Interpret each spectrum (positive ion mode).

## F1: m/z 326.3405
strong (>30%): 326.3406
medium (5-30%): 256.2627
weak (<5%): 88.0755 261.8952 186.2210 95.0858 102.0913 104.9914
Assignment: Likely formula C21H43NO ([M+H]+, ion C21H44NO+). RT 7.2 min.
Peak assignments: m/z 326.3406 C21H44NO+ precursor; m/z 256.2627 C16H34NO+; m/z 186.2210 C12H28N+; m/z 102.0913 C5H12NO+; m/z 95.0858 C7H11+; m/z 88.0755 C4H10NO+

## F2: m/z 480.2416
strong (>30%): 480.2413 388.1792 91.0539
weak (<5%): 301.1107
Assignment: Not annotated. RT 5.3 min.

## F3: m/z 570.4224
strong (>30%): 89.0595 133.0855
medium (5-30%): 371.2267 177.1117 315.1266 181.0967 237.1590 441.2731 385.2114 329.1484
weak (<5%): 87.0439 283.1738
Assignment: Likely formula C28H56O10 ([M+NH4]+, ion C28H60NO10+). RT 6.0 min.
Peak assignments: m/z 371.2267 C16H35O9+; m/z 315.1266 C11H23O10+; m/z 283.1738 C12H27O7+; m/z 177.1117 C8H17O4+; m/z 133.0855 C6H13O3+; m/z 89.0595 C4H9O2+; m/z 87.0439 C4H7O2+

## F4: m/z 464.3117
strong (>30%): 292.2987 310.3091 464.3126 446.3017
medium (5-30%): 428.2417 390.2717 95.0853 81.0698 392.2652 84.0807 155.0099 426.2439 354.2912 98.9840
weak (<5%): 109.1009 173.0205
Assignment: Lipid LPE O-18:2 (C23H46NO6P, [M+H]+); chains and positions are not fixed. RT 5.3 min.
Peak assignments: m/z 464.3126 C23H47NO6P+ precursor; m/z 446.3017 C23H45NO5P+; m/z 310.3091 C20H40NO+; m/z 292.2987 C20H38N+; m/z 173.0205 C3H10O6P+; m/z 155.0099 C3H8O5P+; m/z 109.1009 C8H13+; m/z 98.9840 H4O4P+; m/z 95.0853 C7H11+; m/z 84.0807 C5H10N+; m/z 81.0698 C6H9+

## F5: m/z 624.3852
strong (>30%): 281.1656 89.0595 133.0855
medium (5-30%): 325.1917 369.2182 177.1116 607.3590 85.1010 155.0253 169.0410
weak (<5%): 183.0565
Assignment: The ion is best explained as C30H59NO10P+. RT 5.8 min.
Peak assignments: m/z 607.3590 C30H56O10P+; m/z 325.1917 C18H30O3P+; m/z 177.1116 C8H17O4+; m/z 133.0855 C6H13O3+; m/z 89.0595 C4H9O2+; m/z 85.1010 C6H13+

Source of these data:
Organism: Homo sapiens
MS platform: Q Exactive
Study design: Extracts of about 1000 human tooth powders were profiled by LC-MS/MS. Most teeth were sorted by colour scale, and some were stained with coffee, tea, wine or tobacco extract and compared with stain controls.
Material: tooth powder
Clinical group: no disease reported
Extract: methanol-water (1:1)
Method: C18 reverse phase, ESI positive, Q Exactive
Project: phase2 1000 teeth
Keywords: Teeth, Stains
